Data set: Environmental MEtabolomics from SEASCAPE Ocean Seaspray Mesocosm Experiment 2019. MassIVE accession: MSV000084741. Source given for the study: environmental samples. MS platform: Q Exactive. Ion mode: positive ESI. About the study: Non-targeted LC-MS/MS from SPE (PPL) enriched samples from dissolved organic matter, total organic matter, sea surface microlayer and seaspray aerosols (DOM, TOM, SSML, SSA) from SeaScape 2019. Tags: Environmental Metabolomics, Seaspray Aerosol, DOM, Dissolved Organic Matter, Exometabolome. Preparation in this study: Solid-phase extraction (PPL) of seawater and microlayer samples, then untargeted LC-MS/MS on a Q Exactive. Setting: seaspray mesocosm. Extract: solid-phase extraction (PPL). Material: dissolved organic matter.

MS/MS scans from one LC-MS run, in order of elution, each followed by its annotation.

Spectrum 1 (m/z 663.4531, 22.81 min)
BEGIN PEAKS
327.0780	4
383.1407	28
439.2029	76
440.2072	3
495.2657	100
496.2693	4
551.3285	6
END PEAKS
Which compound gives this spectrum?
Unknown.

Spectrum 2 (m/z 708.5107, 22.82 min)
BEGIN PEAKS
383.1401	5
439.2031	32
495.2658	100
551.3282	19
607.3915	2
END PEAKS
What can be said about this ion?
No annotation.

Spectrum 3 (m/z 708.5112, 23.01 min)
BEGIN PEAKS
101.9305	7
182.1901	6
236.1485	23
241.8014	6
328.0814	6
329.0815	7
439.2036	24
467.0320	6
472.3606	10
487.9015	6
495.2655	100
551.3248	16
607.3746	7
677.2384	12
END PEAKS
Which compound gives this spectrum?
Unassigned.

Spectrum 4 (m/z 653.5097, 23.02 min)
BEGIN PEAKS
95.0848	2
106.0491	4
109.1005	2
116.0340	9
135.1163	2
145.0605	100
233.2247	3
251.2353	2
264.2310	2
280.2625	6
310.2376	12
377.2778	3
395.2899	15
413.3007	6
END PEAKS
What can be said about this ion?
C37H69N2O7+; most likely C37H68N2O7 as [M+H]+. No structure assigned. Likely class: Carboxylic acids and derivatives. (p = 1.00).
Candidates for C37H68N2O7 [M+H]+, with the chance of each: CC(C)CCCCCCCC=CCCC(=O)OC(CCCCCCCCCCCC(C)C)CC(=O)NCC(=O)NC(CO)C(=O)O: 46%; CCCCCC=CCCCCCCCC(=O)OC(CCCCCCCC)CCCCCCCC(=O)NCC(=O)NC(CO)C(=O)O: 9%; other: 45%
Assigned peaks: 106.0491 C3H8NO3+; 116.0340 C4H6NO3+; 145.0605 C5H9N2O3+; 280.2625 C18H34NO+; 310.2376 C18H32NO3+; 395.2899 C22H39N2O4+; 413.3007 C22H41N2O5+

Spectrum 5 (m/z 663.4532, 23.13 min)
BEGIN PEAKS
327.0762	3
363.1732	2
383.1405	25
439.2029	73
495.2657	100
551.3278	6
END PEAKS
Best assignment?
Unassigned.

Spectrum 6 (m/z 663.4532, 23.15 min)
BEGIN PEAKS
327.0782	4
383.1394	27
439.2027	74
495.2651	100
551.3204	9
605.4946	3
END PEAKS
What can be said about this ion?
Unknown.

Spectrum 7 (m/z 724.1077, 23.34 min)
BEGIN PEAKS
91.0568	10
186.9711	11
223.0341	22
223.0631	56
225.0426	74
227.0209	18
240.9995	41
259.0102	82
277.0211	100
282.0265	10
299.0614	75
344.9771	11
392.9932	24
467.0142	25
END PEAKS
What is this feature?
No confident match or formula.

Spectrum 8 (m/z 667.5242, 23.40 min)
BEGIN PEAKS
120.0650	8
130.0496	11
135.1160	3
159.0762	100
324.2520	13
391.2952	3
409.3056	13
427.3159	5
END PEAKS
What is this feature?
C38H71N2O7+; most likely C38H70N2O7 as [M+H]+. No structure assigned. Likely class: Carboxylic acids and derivatives. (p = 0.99).
Candidates for C38H70N2O7 [M+H]+, with the chance of each: COC(=O)C(CO)NC(=O)CNC(=O)CC(CCCCCCCCCCCC(C)C)OC(=O)CCC=CCCCCCCCC(C)C: 30%; CC(C)CCCCCCCC=CCCC(=O)OC(CCCCCCCCCCCC(C)C)CC(=O)NCC(=O)NC(C(=O)O)C(C)O (in silico): 4%; other: 66%
Assigned peaks: 120.0650 C4H10NO3+; 130.0496 C5H8NO3+; 159.0762 C6H11N2O3+; 324.2520 C19H34NO3+; 409.3056 C23H41N2O4+; 427.3159 C23H43N2O5+

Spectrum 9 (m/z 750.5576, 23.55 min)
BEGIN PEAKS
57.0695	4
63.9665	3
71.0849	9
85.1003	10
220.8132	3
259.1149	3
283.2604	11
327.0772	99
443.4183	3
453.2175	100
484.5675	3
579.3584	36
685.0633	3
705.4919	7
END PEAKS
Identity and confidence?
No annotation.

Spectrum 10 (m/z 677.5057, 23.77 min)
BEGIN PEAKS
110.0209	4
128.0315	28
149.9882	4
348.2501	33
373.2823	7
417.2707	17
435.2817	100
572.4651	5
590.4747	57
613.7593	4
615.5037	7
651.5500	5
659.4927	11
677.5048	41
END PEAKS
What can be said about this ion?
C37H70N2NaO7+; most likely C37H70N2O7 as [M+Na]+. No structure assigned. Likely class: Carboxylic acids and derivatives. (p = 0.96).
Candidates for C37H70N2O7 [M+Na]+, with the chance of each: CC(C)CCCCCCCCCCCC(=O)OC(CCCCCCCCCCCC(C)C)CC(=O)NCC(=O)NC(CO)C(=O)O: 44%; NAGlySer 15:0/17:0, CCCCCCCCCCCCCCC(=O)OC(CCCCCCCC)CCCCCCCC(=O)NCC(=O)NC(CO)C(=O)O: 16%; CCCC(C)CCCCCCCCCC(CC(=O)NCC(=O)NC(CO)C(=O)O)OC(=O)CCCCCCCCCCCC(C)C: 5%; other: 35%
Assigned peaks: 128.0315 C3H7NNaO3+; 348.2501 C19H35NNaO3+; 373.2823 C21H38N2NaO2+; 417.2707 C22H38N2NaO4+; 435.2817 C22H40N2NaO5+; 677.5048 C37H70N2NaO7+ (precursor)

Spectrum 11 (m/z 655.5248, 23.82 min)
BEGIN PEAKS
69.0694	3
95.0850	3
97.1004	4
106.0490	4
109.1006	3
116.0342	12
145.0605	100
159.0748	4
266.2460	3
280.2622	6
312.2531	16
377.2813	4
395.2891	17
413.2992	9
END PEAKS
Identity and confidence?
C37H71N2O7+; most likely C37H70N2O7 as [M+H]+. No structure assigned. Likely class: Carboxylic acids and derivatives. (p = 0.99).
Candidates for C37H70N2O7 [M+H]+, with the chance of each: CC(C)CCCCCCCCCCCC(=O)OC(CCCCCCCCCCCC(C)C)CC(=O)NCC(=O)NC(CO)C(=O)O: 49%; NAGlySer 15:0/17:0, CCCCCCCCCCCCCCC(=O)OC(CCCCCCCC)CCCCCCCC(=O)NCC(=O)NC(CO)C(=O)O: 8%; other: 43%
Assigned peaks: 106.0490 C3H8NO3+; 116.0342 C4H6NO3+; 145.0605 C5H9N2O3+; 280.2622 C18H34NO+; 312.2531 C18H34NO3+; 395.2891 C22H39N2O4+; 413.2992 C22H41N2O5+

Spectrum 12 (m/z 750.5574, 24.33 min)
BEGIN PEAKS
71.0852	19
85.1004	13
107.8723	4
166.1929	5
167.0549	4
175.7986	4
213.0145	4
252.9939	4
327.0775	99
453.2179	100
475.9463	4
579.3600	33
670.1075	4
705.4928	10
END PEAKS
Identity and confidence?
No annotation.

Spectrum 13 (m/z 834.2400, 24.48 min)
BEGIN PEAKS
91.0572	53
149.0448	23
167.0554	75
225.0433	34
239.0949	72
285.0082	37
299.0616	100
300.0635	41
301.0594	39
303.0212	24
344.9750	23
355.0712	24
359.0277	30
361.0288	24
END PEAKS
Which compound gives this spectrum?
No confident match or formula.

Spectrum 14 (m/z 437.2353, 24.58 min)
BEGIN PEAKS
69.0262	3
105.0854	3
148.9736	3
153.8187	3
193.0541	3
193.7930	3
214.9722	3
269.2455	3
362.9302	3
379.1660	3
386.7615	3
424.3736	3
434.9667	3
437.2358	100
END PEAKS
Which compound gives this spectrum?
Unknown.

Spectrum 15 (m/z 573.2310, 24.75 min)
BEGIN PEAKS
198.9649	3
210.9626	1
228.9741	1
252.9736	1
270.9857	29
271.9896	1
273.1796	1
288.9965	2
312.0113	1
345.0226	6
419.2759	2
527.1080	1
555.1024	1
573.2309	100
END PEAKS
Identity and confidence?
Not annotated.

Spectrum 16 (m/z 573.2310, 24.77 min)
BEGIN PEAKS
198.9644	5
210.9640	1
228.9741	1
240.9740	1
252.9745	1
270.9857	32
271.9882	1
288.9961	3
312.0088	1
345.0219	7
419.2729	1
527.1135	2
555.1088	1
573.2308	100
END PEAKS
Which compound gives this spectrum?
Not annotated.

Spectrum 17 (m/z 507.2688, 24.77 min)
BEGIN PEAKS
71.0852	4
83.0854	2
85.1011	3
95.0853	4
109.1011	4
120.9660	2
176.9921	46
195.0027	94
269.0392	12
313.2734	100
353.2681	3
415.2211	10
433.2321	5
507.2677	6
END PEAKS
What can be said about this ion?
[M+Na]+ of LPG 16:0, C22H45O9P. (p = 0.93).
Assigned peaks: 176.9921 C3H7NaO5P+; 195.0027 C3H9NaO6P+; 269.0392 C6H15NaO8P+; 313.2734 C19H37O3+; 415.2211 C19H37NaO6P+ (loss of C3H8O3); 433.2321 C19H39NaO7P+ (loss of C3H6O2); 507.2677 C22H45NaO9P+ (precursor)

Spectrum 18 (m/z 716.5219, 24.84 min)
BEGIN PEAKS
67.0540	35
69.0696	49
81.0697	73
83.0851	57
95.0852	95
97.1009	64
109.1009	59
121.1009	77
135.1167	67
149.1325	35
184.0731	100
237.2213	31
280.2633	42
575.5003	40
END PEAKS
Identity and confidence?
Composition C39H75NO8P+; not identified further. (p = 1.00).
Assigned peaks: 67.0540 C5H7+; 69.0696 C5H9+; 81.0697 C6H9+; 83.0851 C6H11+; 95.0852 C7H11+; 97.1009 C7H13+; 109.1009 C8H13+; 121.1009 C9H13+; 135.1167 C10H15+; 149.1325 C11H17+; 184.0731 C5H15NO4P+; 237.2213 C16H29O+; 280.2633 C18H34NO+; 575.5003 C37H67O4+

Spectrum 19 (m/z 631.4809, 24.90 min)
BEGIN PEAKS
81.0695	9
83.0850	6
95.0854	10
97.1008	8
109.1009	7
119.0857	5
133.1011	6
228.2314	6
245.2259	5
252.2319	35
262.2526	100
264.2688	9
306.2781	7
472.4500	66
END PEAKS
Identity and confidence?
[M+H]+ of PE-Cer 32:2;O2, C34H67N2O6P. (p = 0.96).
Assigned peaks: 81.0695 C6H9+; 83.0850 C6H11+; 95.0854 C7H11+; 97.1008 C7H13+; 109.1009 C8H13+; 119.0857 C9H11+; 133.1011 C10H13+; 228.2314 C14H30NO+; 245.2259 C18H29+; 252.2319 C16H30NO+; 262.2526 C18H32N+; 264.2688 C18H34N+; 306.2781 C20H36NO+; 472.4500 C32H58NO+

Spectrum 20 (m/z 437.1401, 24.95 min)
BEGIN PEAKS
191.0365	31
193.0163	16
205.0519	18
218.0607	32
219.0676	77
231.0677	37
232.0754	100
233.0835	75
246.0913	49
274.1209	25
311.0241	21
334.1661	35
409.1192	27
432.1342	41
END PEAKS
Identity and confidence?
Not annotated.
